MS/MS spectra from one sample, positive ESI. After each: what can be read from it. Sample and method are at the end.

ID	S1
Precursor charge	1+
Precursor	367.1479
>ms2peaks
263.1029,12 [C13H15N2O4+]
252.0728,42 [C11H12N2O5+•]
235.1075,100 [C12H15N2O3+]
229.0977,13 [C13H13N2O2+]
207.1138,14 [C11H15N2O2+]
190.0608,10
188.0706,27 [C11H10NO2+]
132.0808,11 [C9H10N+]
130.0653,10 [C9H8N+]
120.0808,87 [C8H10N+]
116.0703,12 [C5H10NO2+]
110.0710,12
84.0809,18 [C5H10N+]
70.0655,14 [C4H8N+]
ID: Likely formula C17H22N2O7 ([M+H]+, ion C17H23N2O7+). (p = 0.95). It comes off at 52 s.

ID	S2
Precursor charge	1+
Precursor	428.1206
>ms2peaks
186.0582,9 [C8H12NO2S+]
169.0323,7 [C8H9O2S+]
144.0655,100 [C6H10NO3+]
134.0271,15 [C4H8NO2S+]
118.0859,10 [C5H12NO2+]
116.0705,8 [C5H10NO2+]
114.0660,9 [C4H8N3O+]
110.0712,10 [C5H8N3+]
98.0602,17 [C5H8NO+]
97.0284,36 [C5H5O2+]
84.0810,12 [C5H10N+]
72.0810,8 [C4H10N+]
70.0655,16 [C4H8N+]
56.0500,7 [C3H6N+]
ID: Likely formula C16H21N5O7S ([M+H]+, ion C16H22N5O7S+). Class: 5'-deoxyribonucleosides. (p = 0.97). It comes off at 56 s.
Ranked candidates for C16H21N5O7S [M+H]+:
CC(=O)NC(CCSCC1OC(n2cnc3c(O)ncnc32)C(O)C1O)C(=O)O (in silico) 0.19
other 0.81

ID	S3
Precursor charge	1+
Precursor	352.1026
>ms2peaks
335.1233,12
333.1427,19
299.0542,11 [C16H11O6+ (2 H2O + NH3 lost)]
271.0608,13 [C15H11O5+ (CH7NO3 lost)]
208.0603,16 [C10H10NO4+]
190.0497,17 [C10H8NO3+]
162.0550,100 [C9H8NO2+]
130.0862,11 [C6H12NO2+]
127.0393,13 [C6H7O3+]
116.0707,11 [C5H10NO2+]
109.0283,11 [C6H5O2+]
86.0965,17 [C5H12N+]
84.0810,27 [C5H10N+]
70.0654,18 [C4H8N+]
ID: Composition C16H18NO8+; not identified further. (p = 0.99). It comes off at 61 s.

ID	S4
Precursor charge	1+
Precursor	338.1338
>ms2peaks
278.1487,13
263.1010,11
236.1112,13
235.1077,83 [C12H15N2O3+]
218.0802,7 [C12H12NO3+]
189.1026,8 [C11H13N2O+]
130.0651,8 [C9H8N+]
129.1023,12 [C6H13N2O+]
127.0866,30 [C6H11N2O+]
121.0843,9
120.0808,100 [C8H10N+]
84.0810,17 [C5H10N+]
70.0655,8 [C4H8N+]
60.0561,65
ID: Likely formula C15H19N3O6 ([M+H]+, ion C15H20N3O6+). (p = 0.93). It comes off at 64 s.
Ranked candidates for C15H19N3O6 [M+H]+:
Asp-Phe-Gly, NC(CC(=O)O)C(=O)NC(Cc1ccccc1)C(=O)NCC(=O)O 0.47
NC(CC(=O)NC(Cc1ccccc1)C(=O)NCC(=O)O)C(=O)O (in silico) 0.03
other 0.50

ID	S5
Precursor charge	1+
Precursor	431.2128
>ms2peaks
272.1596,7 [C12H22N3O4+]
187.0712,32 [C7H11N2O4+]
169.0606,18 [C7H9N2O3+]
143.1179,8 [C7H15N2O+]
132.0655,73 [C5H10NO3+]
130.0861,7 [C6H12NO2+]
130.0494,8 [C5H8NO3+]
116.0706,24 [C5H10NO2+]
110.0713,7 [C5H8N3+]
86.0965,100 [C5H12N+]
84.0807,20 [C5H10N+]
84.0445,14 [C4H6NO+]
72.0810,45 [C4H10N+]
70.0654,22 [C4H8N+]
ID: Likely formula C18H30N4O8 ([M+H]+, ion C18H31N4O8+). Class: Carboxylic acids and derivatives. (p = 0.96). It comes off at 68 s.

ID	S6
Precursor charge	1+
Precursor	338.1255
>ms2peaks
235.1077,16
176.0707,6 [C10H10NO2+]
164.0706,5 [C9H10NO2+]
162.0551,4 [C9H8NO2+]
131.0686,10
130.0859,5 [C6H12NO2+]
130.0651,100 [C9H8N+]
127.0864,4
120.0807,18 [C8H10N+]
86.0966,6 [C5H12N+]
84.0810,11 [C5H10N+]
72.0811,4 [C4H10N+]
70.0655,6 [C4H8N+]
60.0560,8
ID: Likely formula C16H19NO7 ([M+H]+, ion C16H20NO7+). (p = 0.94). It comes off at 72 s.
Ranked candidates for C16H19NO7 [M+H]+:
1-DL-(Indole-3-acetyl)-myo-inositol, O=C(Cc1c[nH]c2ccccc12)OC1C(O)C(O)C(O)C(O)C1O 0.21
Iaa-glucose, O=C(Cc1c[nH]c2ccccc12)OC1OC(CO)C(O)C(O)C1O 0.11
other 0.68

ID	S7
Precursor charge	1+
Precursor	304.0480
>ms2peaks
304.0481,17 [C11H14NO7S+ (precursor)]
286.0375,34 [C11H12NO6S+ (H2O lost)]
285.1231,15
268.0271,27 [C11H10NO5S+ (2 H2O lost)]
245.0302,12
244.0273,100 [C9H10NO5S+ (C2H4O2 lost)]
240.0326,16 [C10H10NO4S+ (CH2O2 + H2O lost)]
202.0166,18 [C7H8NO4S+]
184.0062,13 [C7H6NO3S+]
146.0814,11
132.1017,10
100.0757,13 [C5H10NO+]
86.0965,20
85.0285,10 [C4H5O2+]
ID: Best ion formula, uncertain: C11H14NO7S+. (p = 0.74). It comes off at 72 s.

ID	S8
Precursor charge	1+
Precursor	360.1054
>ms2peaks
360.1057,100 [C16H19NNaO7+ (precursor)]
301.0502,17
268.0266,38
259.0383,28
240.0330,14
230.0782,16 [C11H13NNaO3+]
181.0494,37 [C9H9O4+]
102.0913,31 [C5H12NO+]
88.0393,11 [C3H6NO2+]
87.0554,12
86.0966,40 [C5H12N+]
84.0808,21 [C5H10N+]
72.0810,11 [C4H10N+]
70.0655,19 [C4H8N+]
ID: Likely formula C16H19NO7 ([M+Na]+, ion C16H19NNaO7+). Another ion of the same compound would help confirm this. (p = 0.91). It comes off at 72 s.

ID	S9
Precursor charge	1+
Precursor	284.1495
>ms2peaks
284.1465,9 [C14H22NO5+ (precursor)]
239.0224,6
238.1911,5
226.0792,16
225.0758,100 [C11H13O5+ (C3H9N lost)]
205.0463,9
181.0495,11 [C9H9O4+]
153.0546,5 [C8H9O3+]
135.0439,6 [C8H7O2+]
116.0706,5 [C5H10NO2+]
110.0715,10
107.0491,10 [C7H7O+]
84.0808,9 [C5H10N+]
70.0654,9 [C4H8N+]
ID: Likely formula C14H22NO5 ([M]+, ion C14H22NO5+). (p = 0.92). It comes off at 74 s.
Ranked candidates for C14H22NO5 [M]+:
COc1cc(C(=O)OCC[N+](C)(C)C)cc(OC)c1O (in silico) 0.21
other 0.79

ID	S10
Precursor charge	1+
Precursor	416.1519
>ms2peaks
296.1011,12
187.1084,7
181.0497,26 [C9H9O4+]
140.0702,26 [C7H10NO2+]
127.0391,28 [C6H7O3+]
116.0708,7 [C5H10NO2+]
110.0601,100 [C6H8NO+]
103.0389,8 [C4H7O3+]
99.0440,13 [C5H7O2+]
86.0966,42 [C5H12N+]
85.0283,17 [C4H5O2+]
84.0810,21 [C5H10N+]
72.0811,19 [C4H10N+]
70.0655,41 [C4H8N+]
ID: Likely formula C18H25NO10 ([M+H]+, ion C18H26NO10+). (p = 0.94). It comes off at 78 s.
Ranked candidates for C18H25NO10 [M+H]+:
CC(O)(CC(=O)O)CC(=O)OCC1OC(Oc2ccc(N)cc2)C(O)C(O)C1O (in silico) 0.10
other 0.90

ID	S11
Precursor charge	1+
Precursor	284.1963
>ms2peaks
284.1963,100 [C14H26N3O3+ (precursor)]
240.2066,2 [C13H26N3O+ (CO2 lost)]
239.1948,5
238.1913,33 [C13H24N3O+ (CH2O2 lost)]
225.0757,12
223.1805,2
223.0965,2
156.0768,25 [C6H10N3O2+]
112.0869,6 [C5H10N3+]
111.0745,3
110.0713,62 [C5H8N3+]
95.0604,10 [C5H7N2+]
83.0604,2 [C4H7N2+]
69.0702,5
ID: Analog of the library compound (CCCCCC(CC)NC(Cc1cnc[nH]1)C(=O)O); mass difference +15.9949, +O. Formula C14H25N3O3, [M+H]+. Reads as an extra oxygen (hydroxylated or oxidized form). The scaffold is a hypothesis. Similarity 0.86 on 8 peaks. It comes off at 79 s.

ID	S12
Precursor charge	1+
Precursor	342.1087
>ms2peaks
342.1084,100 [C17H16N3O5+ (precursor)]
296.1021,50 [C16H14N3O3+ (CH2O2 lost)]
187.0388,37 [C11H7O3+]
156.0769,38 [C6H10N3O2+]
136.0756,21 [C8H10NO+]
116.0708,27 [C5H10NO2+]
114.0915,14
114.0662,22 [C4H8N3O+]
110.0714,69 [C5H8N3+]
88.0393,14 [C3H6NO2+]
86.0965,40
84.0809,44 [C5H10N+]
72.0811,16
70.0655,43 [C4H8N+]
ID: Likely formula C17H15N3O5 ([M+H]+, ion C17H16N3O5+). (p = 0.71). It comes off at 89 s.

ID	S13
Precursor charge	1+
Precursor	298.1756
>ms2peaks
298.1756,100 [C14H24N3O4+ (precursor)]
253.1753,11
252.1705,79 [C13H22N3O2+ (CH2O2 lost)]
237.1597,6 [C13H21N2O2+ (CH3NO2 lost)]
156.0769,5 [C6H10N3O2+]
151.0390,4
130.0866,4
116.0705,4 [C5H10NO2+]
110.0713,37 [C5H8N3+]
95.0604,13 [C5H7N2+]
86.0965,5 [C5H12N+]
84.0809,15 [C5H10N+]
72.0810,5 [C4H10N+]
70.0655,7 [C4H8N+]
ID: Level 3: related to the [M+H]+ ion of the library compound, CCCCCCCCC(=O)NC(Cc1c[nH]cn1)C(=O)O, with +O -CH2 (+1.9793 Da). That gives C14H23N3O4 ([M+H]+). The scaffold is a hypothesis. It comes off at 90 s.

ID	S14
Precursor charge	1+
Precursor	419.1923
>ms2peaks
419.1896,100 [C18H28N4NaO6+ (precursor)]
323.1403,7
322.1373,41 [C13H21N3NaO5+ (C5H7NO lost)]
225.0844,19 [C8H14N2NaO4+]
151.0390,15 [C8H7O3+]
144.1018,7 [C7H14NO2+]
116.0703,10 [C5H10NO2+]
110.0712,8 [C5H8N3+]
102.0549,7 [C4H8NO2+]
86.0965,15 [C5H12N+]
84.0810,16 [C5H10N+]
84.0445,7 [C4H6NO+]
72.0810,7 [C4H10N+]
70.0655,16 [C4H8N+]
ID: Likely formula C18H28N4O6 ([M+Na]+, ion C18H28N4NaO6+). Class: Polypeptides. (p = 0.92). It comes off at 90 s.

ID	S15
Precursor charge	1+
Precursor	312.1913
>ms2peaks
312.1909,100 [C15H26N3O4+ (precursor)]
294.1808,7 [C15H24N3O3+ (H2O lost)]
270.1809,18 [C13H24N3O3+ (C2H2O lost)]
266.1859,23 [C14H24N3O2+ (CH2O2 lost)]
224.1759,34 [C12H22N3O+ (C3H4O3 lost)]
198.0879,9 [C8H12N3O3+]
180.0769,12 [C8H10N3O2+]
156.0768,12 [C6H10N3O2+]
152.0818,27 [C7H10N3O+]
116.0708,8 [C5H10NO2+]
110.0713,47 [C5H8N3+]
95.0604,8 [C5H7N2+]
84.0809,13 [C5H10N+]
70.0655,10 [C4H8N+]
ID: Likely formula C15H25N3O4 ([M+H]+, ion C15H26N3O4+). Class: Carboxylic acids and derivatives. (p = 0.93). It comes off at 92 s.

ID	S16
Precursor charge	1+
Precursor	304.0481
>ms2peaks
304.0477,17 [C11H14NO7S+ (precursor)]
286.0375,54 [C11H12NO6S+ (H2O lost)]
282.0280,29
268.0271,42 [C11H10NO5S+ (2 H2O lost)]
264.0175,25 [C8H10NO7S+ (C3H4 lost)]
245.0304,12
244.0273,100 [C9H10NO5S+ (C2H4O2 lost)]
240.0325,27 [C10H10NO4S+ (CH2O2 + H2O lost)]
202.0166,20 [C7H8NO4S+]
198.0220,11 [C8H8NO3S+]
184.0064,15 [C7H6NO3S+]
172.0393,10 [C10H6NO2+]
123.0440,11 [C7H7O2+]
86.0965,8
ID: Formula C11H13NO7S ([M+H]+), rings plus double bonds: 6. No structure assigned. It comes off at 94 s.

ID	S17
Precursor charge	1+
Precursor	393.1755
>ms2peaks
393.1740,100 [C16H26N4NaO6+ (precursor)]
297.1247,6
296.1210,55 [C11H19N3NaO5+ (C5H7NO lost)]
279.0939,24 [C11H16N2NaO5+]
278.1107,12 [C11H17N3NaO4+]
250.1163,15 [C10H17N3NaO3+]
234.1209,5 [C10H17N3NaO2+]
207.1105,6 [C9H16N2NaO2+]
155.0428,14 [C4H8N2NaO3+]
130.0863,5 [C6H12NO2+]
116.0706,5 [C5H10NO2+]
86.0964,7 [C5H12N+]
84.0809,12 [C5H10N+]
70.0655,9 [C4H8N+]
ID: Likely formula C16H26N4O6 ([M+Na]+, ion C16H26N4NaO6+). (p = 0.99). It comes off at 97 s.

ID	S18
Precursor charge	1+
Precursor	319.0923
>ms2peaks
319.0930,24 [C15H15N2O6+ (precursor)]
274.1182,9
205.0975,8 [C11H13N2O2+]
190.0498,22 [C10H8NO3+]
188.0705,28 [C11H10NO2+]
173.0427,11
172.0393,100 [C10H6NO2+]
159.0916,7 [C10H11N2+]
146.0600,8 [C9H8NO+]
144.0444,23 [C9H6NO+]
116.0495,10 [C8H6N+]
86.0965,10
84.0809,7 [C5H10N+]
70.0290,7 [C3H4NO+]
ID: Likely formula C15H14N2O6 ([M+H]+, ion C15H15N2O6+). Class: Carboxylic acids and derivatives. (p = 0.96). It comes off at 102 s.
Ranked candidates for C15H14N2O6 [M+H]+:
N#CC(=Cc1ccc(O)cc1)C(=O)NC(CCC(=O)O)C(=O)O (in silico) 0.12
O=C(O)CCC(NC(=O)c1cc(=O)[nH]c2ccccc12)C(=O)O (in silico) 0.07
other 0.81

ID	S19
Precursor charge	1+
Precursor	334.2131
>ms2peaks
334.2123,100 [C18H28N3O3+ (precursor)]
205.1059,11
204.1019,84 [C12H14NO2+]
188.1757,51 [C9H22N3O+]
188.0705,12 [C11H10NO2+]
171.1492,17 [C9H19N2O+]
157.1339,10 [C8H17N2O+]
147.0440,98 [C9H7O2+]
116.0705,10 [C5H10NO2+]
100.0757,44 [C5H10NO+]
86.0965,21 [C5H12N+]
84.0809,23 [C5H10N+]
72.0811,28 [C4H10N+]
70.0655,17 [C4H8N+]
ID: Likely formula C18H27N3O3 ([M+H]+, ion C18H28N3O3+). Class: Cinnamic acids and derivatives. (p = 0.95). It comes off at 103 s.
Ranked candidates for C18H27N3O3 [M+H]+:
CC(=O)NCCCNCCCCNC(=O)C=Cc1ccc(O)cc1 (in silico) 0.19
other 0.81

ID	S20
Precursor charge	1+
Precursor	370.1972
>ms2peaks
370.1973,100 [C17H28N3O6+ (precursor)]
325.1962,10
324.1915,49 [C16H26N3O4+ (CH2O2 lost)]
182.0811,9 [C9H12NO3+]
177.0545,14 [C10H9O3+]
164.0704,10 [C9H10NO2+]
156.0770,5 [C6H10N3O2+]
116.0705,6 [C5H10NO2+]
110.0713,24 [C5H8N3+]
95.0604,8 [C5H7N2+]
86.0966,7 [C5H12N+]
84.0809,8 [C5H10N+]
72.0811,4 [C4H10N+]
70.0654,8 [C4H8N+]
ID: Likely formula C17H27N3O6 ([M+H]+, ion C17H28N3O6+). (p = 0.77). It comes off at 104 s.

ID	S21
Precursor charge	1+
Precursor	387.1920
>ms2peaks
387.1927,97 [C21H27N2O5+ (precursor)]
222.0761,49 [C11H12NO4+]
208.0605,29 [C10H10NO4+]
162.0550,88 [C9H8NO2+]
147.0440,21 [C9H7O2+]
136.0757,31 [C8H10NO+]
121.0648,46 [C8H9O+]
114.0662,17
107.0491,49 [C7H7O+]
86.0965,25 [C5H12N+]
84.0809,18 [C5H10N+]
72.0810,16 [C4H10N+]
70.0654,20 [C4H8N+]
60.0812,100 [C3H10N+]
ID: Likely formula C21H27N2O5 ([M]+, ion C21H27N2O5+). Class: Carboxylic acids and derivatives. (p = 0.92). It comes off at 104 s.
Ranked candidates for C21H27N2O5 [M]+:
C[N+](C)(C)C(Cc1ccc(O)cc1)C(=O)NC(Cc1ccc(O)cc1)C(=O)O (in silico) 0.22
other 0.78

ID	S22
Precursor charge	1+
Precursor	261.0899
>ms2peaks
261.0901,50 [C10H17N2O4S+ (precursor)]
244.0827,14
243.0796,100 [C10H15N2O3S+ (H2O lost)]
189.0327,22 [C6H9N2O3S+ (C4H8O lost)]
184.1332,32
162.0219,37 [C5H8NO3S+ (C5H9NO lost)]
144.0115,20 [C5H6NO2S+]
143.0274,41 [C5H7N2OS+]
140.0528,30 [C7H10NS+]
132.1019,15 [C6H14NO2+]
116.0164,43 [C4H6NOS+]
86.0954,24 [C5H12N+]
86.0049,12 [C3H4NS+]
73.0641,10 [C4H9O+]
ID: Composition C10H17N2O4S+; not identified further. Class: Carboxylic acids and derivatives. (p = 0.92). It comes off at 106 s.

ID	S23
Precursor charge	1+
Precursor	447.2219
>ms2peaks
447.2217,100 [C20H32N4NaO6+ (precursor)]
351.1720,7
350.1689,38
253.1159,17 [C10H18N2NaO4+]
235.1053,11 [C10H16N2NaO3+]
207.1104,9 [C9H16N2NaO2+]
154.0474,4 [C5H9NNaO3+]
138.0526,13 [C5H9NNaO2+]
116.0706,5 [C5H10NO2+]
110.0712,4 [C5H8N3+]
86.0965,14 [C5H12N+]
84.0810,6 [C5H10N+]
72.0812,5 [C4H10N+]
70.0655,15 [C4H8N+]
ID: Likely formula C20H32N4O6 ([M+Na]+, ion C20H32N4NaO6+). (p = 0.93). It comes off at 110 s.
Ranked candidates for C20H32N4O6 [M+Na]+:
CC(=O)NC(C)C(=O)NC(C(=O)N1CCCC1C(=O)N1CCCC1C(=O)O)C(C)C (in silico) 0.11
other 0.89

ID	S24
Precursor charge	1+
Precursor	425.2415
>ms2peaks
214.1268,12
213.1234,100 [C10H17N2O3+]
151.0392,3
120.0808,4
116.0706,20 [C5H10NO2+]
110.0713,2
86.0966,5 [C5H12N+]
84.0810,6 [C5H10N+]
84.0446,3
72.0811,25 [C4H10N+]
70.0654,54 [C4H8N+]
ID: Composition C20H33N4O6+; not identified further. Class: Polypeptides. (p = 0.99). It comes off at 111 s.

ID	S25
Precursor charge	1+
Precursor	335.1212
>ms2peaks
335.1204,77 [C14H20N2NaO6+ (precursor)]
220.1188,20 [C9H18NO5+]
191.1182,33 [C11H15N2O+]
159.1123,13 [C7H15N2O2+]
120.0808,55 [C8H10N+]
116.0707,98 [C5H10NO2+]
112.0869,31
110.0715,15
86.0965,53 [C5H12N+]
84.0809,48 [C5H10N+]
84.0446,15 [C4H6NO+]
74.0603,23 [C3H8NO+]
72.0810,29 [C4H10N+]
70.0655,100 [C4H8N+]
ID: Composition C14H20N2NaO6+; not identified further. Class: Carboxylic acids and derivatives. Another ion of the same compound would help confirm this. (p = 0.96). It comes off at 116 s.

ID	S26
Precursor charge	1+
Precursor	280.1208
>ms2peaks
280.1209,9 [C11H22NO5S+ (precursor)]
263.0929,7
262.1106,14 [C11H20NO4S+ (H2O lost)]
244.1001,19 [C11H18NO3S+ (2 H2O lost)]
217.0897,5 [C10H17O3S+ (CH5NO2 lost)]
216.1055,12 [C10H18NO2S+ (CH2O2 + H2O lost)]
141.0911,4 [C8H13O2+]
132.0114,4 [C4H6NO2S+]
123.0804,5 [C8H11O+]
120.0114,100 [C3H6NO2S+]
95.0856,21 [C7H11+]
88.0394,5 [C3H6NO2+]
84.0808,4 [C5H10N+]
74.0062,12 [C2H4NS+]
ID: Likely formula C11H21NO5S ([M+H]+, ion C11H22NO5S+). Class: Carboxylic acids and derivatives. (p = 0.99). It comes off at 117 s.
Ranked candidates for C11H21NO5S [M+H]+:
CCCCCC(O)C(SCC(N)C(=O)O)C(=O)O (in silico) 0.15
other 0.85

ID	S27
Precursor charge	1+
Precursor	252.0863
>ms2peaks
234.0759,4
193.0692,5
192.0656,46 [C10H10NO3+ (C2H4O2 lost)]
177.1024,7
149.0599,11 [C9H9O2+]
132.0527,4
131.0492,36 [C9H7O+]
108.0525,8
107.0492,100 [C7H7O+]
106.0652,22 [C7H8N+]
104.1070,6
104.0343,86 [C3H6NO3+]
84.0809,5 [C5H10N+]
79.0544,6 [C6H7+]
ID: Likely formula C12H13NO5 ([M+H]+, ion C12H14NO5+). (p = 0.98). It comes off at 118 s.
Ranked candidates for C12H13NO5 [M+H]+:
O=C(O)CC(=O)NC(CC(=O)O)c1ccccc1 (in silico) 0.21
other 0.79

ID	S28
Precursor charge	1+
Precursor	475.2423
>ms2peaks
363.1255,9
247.1289,15 [C10H19N2O5+]
229.1179,12 [C10H17N2O4+]
201.1233,20 [C9H17N2O3+]
183.1127,7 [C9H15N2O2+]
146.0603,13 [C9H8NO+]
132.1017,9 [C6H14NO2+]
116.0705,12 [C5H10NO2+]
110.0713,8 [C5H8N3+]
86.0965,100 [C5H12N+]
84.0809,16 [C5H10N+]
84.0445,7 [C4H6NO+]
72.0811,17 [C4H10N+]
70.0654,17 [C4H8N+]
ID: Likely formula C20H34N4O9 ([M+H]+, ion C20H35N4O9+). Class: Polypeptides. (p = 0.97). It comes off at 121 s.

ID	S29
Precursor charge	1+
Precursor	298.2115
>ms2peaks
298.2118,100 [C15H28N3O3+ (precursor)]
269.1492,2
254.2216,2 [C14H28N3O+ (CO2 lost)]
253.2121,5
252.2068,31 [C14H26N3O+ (CH2O2 lost)]
218.1537,4
156.0768,24 [C6H10N3O2+]
112.0869,6 [C5H10N3+]
111.0745,3
110.0712,63 [C5H8N3+]
95.0604,8 [C5H7N2+]
84.0809,6 [C5H10N+]
70.0654,5 [C4H8N+]
69.0703,3
ID: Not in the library, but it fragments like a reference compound (CCCCCCCCC(=O)NC(Cc1c[nH]cn1)C(=O)O) offset by +2.0157 = +H2. That gives C15H27N3O3 ([M+H]+). Probably two more hydrogens (a reduced form); the site is not known. The formula is firmer than the structure. It comes off at 123 s.

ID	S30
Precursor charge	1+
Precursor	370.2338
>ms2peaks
370.2338,100 [C18H32N3O5+ (precursor)]
353.1127,2
326.2449,2
325.2332,5
324.2277,23 [C17H30N3O3+ (CH2O2 lost)]
156.0768,24 [C6H10N3O2+]
112.0869,6 [C5H10N3+]
111.0746,2
110.0713,54 [C5H8N3+]
95.0604,7 [C5H7N2+]
86.0965,2
84.0809,3
83.0604,2 [C4H7N2+]
70.0655,2
ID: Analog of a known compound (CCCCCCCCCCCC(=O)NC(Cc1c[nH]cn1)C(=O)O); mass difference +31.9898, +O2. Formula C18H31N3O5, [M+H]+. Reads as two more oxygens. The formula is firmer than the structure. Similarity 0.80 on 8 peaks. It comes off at 124 s.

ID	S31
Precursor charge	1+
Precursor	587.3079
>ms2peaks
456.2443,12 [C20H34N5O7+]
428.2505,18
343.1620,10 [C14H23N4O6+]
286.1391,10 [C12H20N3O5+]
211.1803,14 [C12H23N2O+]
143.1178,23 [C7H15N2O+]
132.0654,34 [C5H10NO3+]
127.0501,12 [C5H7N2O2+]
120.0807,11 [C8H10N+]
116.0706,14 [C5H10NO2+]
86.0965,100 [C5H12N+]
84.0810,16 [C5H10N+]
72.0810,18 [C4H10N+]
70.0655,28 [C4H8N+]
ID: Likely formula C25H42N6O10 ([M+H]+, ion C25H43N6O10+). (p = 0.91). It comes off at 127 s.

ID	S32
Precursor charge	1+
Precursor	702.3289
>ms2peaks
571.2722,5
458.1872,6
286.1391,13 [C12H20N3O5+]
258.1446,11
245.1495,5
241.1180,14 [C11H17N2O4+]
240.1341,10 [C11H18N3O3+]
173.0556,9 [C6H9N2O4+]
145.0607,8 [C5H9N2O3+]
143.1179,7 [C7H15N2O+]
132.0655,27 [C5H10NO3+]
127.0501,11 [C5H7N2O2+]
86.0965,100 [C5H12N+]
70.0290,6 [C3H4NO+]
ID: Likely formula C29H47N7O13 ([M+H]+, ion C29H48N7O13+). Class: Carboxylic acids and derivatives. (p = 0.97). It comes off at 131 s.

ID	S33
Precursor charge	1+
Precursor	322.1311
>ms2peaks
322.1319,43 [C13H24NO6S+ (precursor)]
286.1104,26 [C13H20NO4S+ (2 H2O lost)]
276.1260,21 [C12H22NO4S+ (CH2O2 lost)]
259.0980,59
258.1157,100 [C12H20NO3S+ (CH2O2 + H2O lost)]
240.1052,57 [C12H18NO2S+ (CH6O4 lost)]
230.1208,18 [C11H20NO2S+ (C2H4O4 lost)]
213.0943,18 [C11H17O2S+]
212.1105,28 [C11H18NOS+]
195.0838,22 [C11H15OS+]
137.0961,23 [C9H13O+]
132.0114,23 [C4H6NO2S+]
97.0107,19 [C5H5S+]
84.0809,36 [C5H10N+]
ID: Likely formula C13H23NO6S ([M+H]+, ion C13H24NO6S+). Class: Carboxylic acids and derivatives. (p = 0.99). It comes off at 133 s.

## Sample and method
Sample origin: Mus musculus
Instrument: Q Exactive
Study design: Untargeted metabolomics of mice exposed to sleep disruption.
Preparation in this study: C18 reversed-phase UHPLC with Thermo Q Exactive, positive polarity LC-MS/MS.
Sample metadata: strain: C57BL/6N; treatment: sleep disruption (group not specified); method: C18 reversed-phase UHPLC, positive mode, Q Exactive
Project: ONR MouseStudy
